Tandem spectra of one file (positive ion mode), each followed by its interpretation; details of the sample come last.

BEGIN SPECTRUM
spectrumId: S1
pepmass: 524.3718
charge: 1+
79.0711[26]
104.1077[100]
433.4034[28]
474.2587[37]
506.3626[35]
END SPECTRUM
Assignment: Ion formula C26H55NO7P+; adduct and structure open. Elutes at 0.7 min. Collision energy 30.
Peak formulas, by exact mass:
  m/z 104.1077 C5H14NO+
  m/z 506.3626 C26H53NO6P+ loss of H2O

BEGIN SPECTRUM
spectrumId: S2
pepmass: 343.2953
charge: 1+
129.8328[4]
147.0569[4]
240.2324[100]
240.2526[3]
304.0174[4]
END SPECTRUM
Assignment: Ion formula C19H39N2O3+; adduct and structure open. Elutes at 0.5 min. Collision energy 30.
Peak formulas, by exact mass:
  m/z 240.2324 C15H30NO+ loss of C4H9NO2

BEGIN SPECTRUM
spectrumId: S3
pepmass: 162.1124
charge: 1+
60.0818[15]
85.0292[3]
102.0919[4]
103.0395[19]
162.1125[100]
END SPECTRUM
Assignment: Ion formula C7H16NO3+; adduct and structure open. Elutes at 0.2 min. Collision energy 30.
Peak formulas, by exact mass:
  m/z 60.0818 C3H10N+ loss of C4H6O3
  m/z 85.0292 C4H5O2+ loss of C3H11NO
  m/z 102.0919 C5H12NO+ loss of C2H4O2
  m/z 103.0395 C4H7O3+ loss of C3H9N
  m/z 162.1125 C7H16NO3+ precursor

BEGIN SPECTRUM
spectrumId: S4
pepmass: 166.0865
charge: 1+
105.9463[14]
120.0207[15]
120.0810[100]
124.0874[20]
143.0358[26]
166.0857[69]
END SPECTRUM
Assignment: C9H11NO2, seen as [M+H]+; assigned to Phenylalanine, NC(Cc1ccccc1)C(=O)O. Elutes at 0.9 min. Collision energy 30.
Chance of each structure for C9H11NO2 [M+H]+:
  0.91 Phenylalanine, NC(Cc1ccccc1)C(=O)O
  0.09 something else
Peak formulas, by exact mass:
  m/z 120.0207 C7H4O2+•
  m/z 120.0810 C8H10N+ phenylalanine immonium
  m/z 166.0857 C9H12NO2+ precursor

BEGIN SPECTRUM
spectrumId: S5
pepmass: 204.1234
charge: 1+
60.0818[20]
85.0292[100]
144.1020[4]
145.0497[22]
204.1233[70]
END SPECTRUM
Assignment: Ion formula C9H18NO4+; adduct and structure open. Class: Carboxylic acids and derivatives. Elutes at 0.2 min. Collision energy 30.
Peak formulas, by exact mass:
  m/z 60.0818 C3H10N+ loss of C6H8O4
  m/z 85.0292 C4H5O2+ loss of C5H13NO2
  m/z 144.1020 C7H14NO2+ loss of C2H4O2
  m/z 145.0497 C6H9O4+ loss of C3H9N
  m/z 204.1233 C9H18NO4+ precursor

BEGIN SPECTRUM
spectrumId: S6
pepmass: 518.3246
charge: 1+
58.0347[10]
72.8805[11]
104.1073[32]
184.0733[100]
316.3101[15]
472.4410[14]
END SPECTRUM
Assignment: Lipid: LPC 18:3 (C26H48NO7P, [M+H]+). Elutes at 1.0 min. Collision energy 30.
Peak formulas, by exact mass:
  m/z 104.1073 C5H14NO+
  m/z 184.0733 C5H15NO4P+

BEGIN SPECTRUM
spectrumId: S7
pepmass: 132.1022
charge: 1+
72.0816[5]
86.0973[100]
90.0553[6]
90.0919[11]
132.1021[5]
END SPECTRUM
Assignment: C6H14NO2+; most likely C6H13NO2 as [M+H]+. No structure assigned. Elutes at 1.0 min. Collision energy 30.
Chance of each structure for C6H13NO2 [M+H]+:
  0.27 Leucine, CC(C)CC(N)C(=O)O
  0.15 Isoleucine, CCC(C)C(N)C(=O)O
  0.58 something else
Peak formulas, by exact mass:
  m/z 72.0816 C4H10N+ loss of C2H4O2
  m/z 86.0973 C5H12N+ loss of CH2O2
  m/z 90.0553 C3H8NO2+ loss of C3H6
  m/z 90.0919 C4H12NO+ loss of C2H2O
  m/z 132.1021 C6H14NO2+ precursor

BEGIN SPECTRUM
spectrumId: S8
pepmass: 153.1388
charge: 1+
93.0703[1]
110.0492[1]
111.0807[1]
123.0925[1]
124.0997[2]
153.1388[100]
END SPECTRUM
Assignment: Ion formula C9H17N2+; adduct and structure open. Elutes at 0.0 min. Collision energy 30.
Peak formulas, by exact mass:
  m/z 93.0703 C7H9+ loss of C2H8N2
  m/z 123.0925 C7H11N2+ loss of C2H6
  m/z 153.1388 C9H17N2+ precursor

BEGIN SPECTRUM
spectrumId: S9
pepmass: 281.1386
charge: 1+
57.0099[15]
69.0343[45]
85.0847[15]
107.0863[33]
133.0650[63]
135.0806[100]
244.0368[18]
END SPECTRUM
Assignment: Ion formula C15H21O5+; adduct and structure open. Elutes at 0.7 min. Collision energy 30.
Chance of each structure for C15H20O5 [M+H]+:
  0.13 C=C(C)C(=O)OC1CC2CC(CC3CCC(=O)O3)C1O2
  0.06 C=C(C)C(=O)OC1C2CCC(C3COC(=O)C32)C1OC
  0.04 C=C(C)C(=O)OC1C2CCC(C1OC)C1C(=O)OCC21
  0.77 something else
Peak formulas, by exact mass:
  m/z 69.0343 C4H5O+
  m/z 107.0863 C8H11+ loss of C7H10O5
  m/z 133.0650 C9H9O+ loss of C6H12O4
  m/z 135.0806 C9H11O+ loss of C6H10O4

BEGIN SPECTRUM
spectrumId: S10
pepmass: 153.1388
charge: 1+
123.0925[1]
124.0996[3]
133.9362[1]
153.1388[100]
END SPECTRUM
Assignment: Ion formula C9H17N2+; adduct and structure open. Elutes at 0.9 min. Collision energy 30.
Peak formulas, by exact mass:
  m/z 123.0925 C7H11N2+ loss of C2H6
  m/z 153.1388 C9H17N2+ precursor

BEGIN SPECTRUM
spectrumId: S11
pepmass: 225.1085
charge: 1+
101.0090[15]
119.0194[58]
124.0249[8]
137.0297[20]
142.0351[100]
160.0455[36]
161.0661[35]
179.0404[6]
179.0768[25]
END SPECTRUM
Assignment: Unassigned. Elutes at 0.6 min. Collision energy 30.

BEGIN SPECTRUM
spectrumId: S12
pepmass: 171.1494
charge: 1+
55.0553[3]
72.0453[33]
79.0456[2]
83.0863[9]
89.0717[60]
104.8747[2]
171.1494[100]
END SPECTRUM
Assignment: C9H19N2O+; most likely C9H18N2O as [M+H]+. No structure assigned. Elutes at 0.2 min. Collision energy 30.
Chance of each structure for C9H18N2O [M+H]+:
  0.28 3-Cyclohexyl-1,1-dimethylurea, CN(C)C(=O)NC1CCCCC1
  0.72 something else
Peak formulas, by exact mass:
  m/z 55.0553 C4H7+ loss of C5H12N2O
  m/z 72.0453 C3H6NO+ loss of C6H13N
  m/z 83.0863 C6H11+ loss of C3H8N2O
  m/z 89.0717 C3H9N2O+ loss of C6H10
  m/z 171.1494 C9H19N2O+ precursor

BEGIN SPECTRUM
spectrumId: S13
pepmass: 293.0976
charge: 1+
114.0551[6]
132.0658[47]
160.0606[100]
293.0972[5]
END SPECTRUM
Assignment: Level 2: EDTA | C10H16N2O8 | [M+H]+ | O=C(O)CN(CCN(CC(=O)O)CC(=O)O)CC(=O)O. Elutes at 0.2 min. Collision energy 30.
Peak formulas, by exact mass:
  m/z 114.0551 C5H8NO2+ loss of C5H9NO6
  m/z 132.0658 C5H10NO3+ loss of C5H7NO5
  m/z 160.0606 C6H10NO4+ (piece *CCN(CC(=O)O)CC(=O)O)
  m/z 293.0972 C10H17N2O8+ precursor

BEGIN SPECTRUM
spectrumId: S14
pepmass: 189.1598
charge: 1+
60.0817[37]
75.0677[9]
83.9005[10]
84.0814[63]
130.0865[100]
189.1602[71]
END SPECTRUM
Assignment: Ion formula C9H21N2O2+; adduct and structure open. Elutes at 0.5 min. Collision energy 30.
Peak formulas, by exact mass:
  m/z 60.0817 C3H10N+ loss of C6H11NO2
  m/z 84.0814 C5H10N+ loss of C4H11NO2
  m/z 130.0865 C6H12NO2+ loss of C3H9N
  m/z 189.1602 C9H21N2O2+ precursor

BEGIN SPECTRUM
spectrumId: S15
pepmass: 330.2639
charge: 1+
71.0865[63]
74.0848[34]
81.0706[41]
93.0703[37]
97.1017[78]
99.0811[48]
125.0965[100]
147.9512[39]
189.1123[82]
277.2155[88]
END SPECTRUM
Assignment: Ion formula C18H36NO4+; adduct and structure open. Elutes at 0.4 min. Collision energy 30.
Peak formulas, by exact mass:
  m/z 71.0865 C5H11+
  m/z 81.0706 C6H9+
  m/z 93.0703 C7H9+
  m/z 97.1017 C7H13+
  m/z 99.0811 C6H11O+
  m/z 125.0965 C8H13O+
  m/z 189.1123 C9H17O4+ loss of C9H19N

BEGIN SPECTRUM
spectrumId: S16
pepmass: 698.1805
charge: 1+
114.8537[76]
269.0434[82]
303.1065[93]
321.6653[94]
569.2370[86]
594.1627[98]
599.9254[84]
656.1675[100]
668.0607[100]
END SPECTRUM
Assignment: Unknown. Elutes at 0.9 min. Collision energy 30.

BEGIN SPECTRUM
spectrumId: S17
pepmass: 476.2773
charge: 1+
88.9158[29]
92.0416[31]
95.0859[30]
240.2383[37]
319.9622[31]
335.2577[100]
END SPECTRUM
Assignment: Level 3: LPE 18:3 | C23H42NO7P | [M+H]+. The chain is known only by its carbons and double bonds. Elutes at 0.5 min. Collision energy 30.
Peak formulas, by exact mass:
  m/z 95.0859 C7H11+

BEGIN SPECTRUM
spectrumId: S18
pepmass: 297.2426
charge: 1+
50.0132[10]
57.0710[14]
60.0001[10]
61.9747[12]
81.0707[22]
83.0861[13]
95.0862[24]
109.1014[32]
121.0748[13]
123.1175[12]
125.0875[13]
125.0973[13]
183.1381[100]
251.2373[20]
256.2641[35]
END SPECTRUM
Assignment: Ion formula C18H33O3+; adduct and structure open. Elutes at 0.8 min. Collision energy 30.
Peak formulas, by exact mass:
  m/z 57.0710 C4H9+
  m/z 81.0707 C6H9+
  m/z 83.0861 C6H11+
  m/z 95.0862 C7H11+
  m/z 109.1014 C8H13+ loss of C10H20O3
  m/z 123.1175 C9H15+ loss of C9H18O3
  m/z 125.0973 C8H13O+ loss of C10H20O2
  m/z 183.1381 C11H19O2+ loss of C7H14O
  m/z 251.2373 C17H31O+ loss of CH2O2

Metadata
Species: Homo sapiens
Instrument: Thermo Q Exactive Orbitrap
Study design: Untargeted lipidomics of whole blood from patients with maple syrup urine disease (MSUD), MSUD patients after liver transplantation, and healthy controls. The study asks how blood lipid profiles differ between these groups.
Sample metadata: extract: methanol; material: whole blood; method: reversed-phase C18, positive mode; clinical group: healthy control; chromatography: Reversed phase; Phenomenex Kinetex C18 (30 x 2.1mm,1.7um)
Study: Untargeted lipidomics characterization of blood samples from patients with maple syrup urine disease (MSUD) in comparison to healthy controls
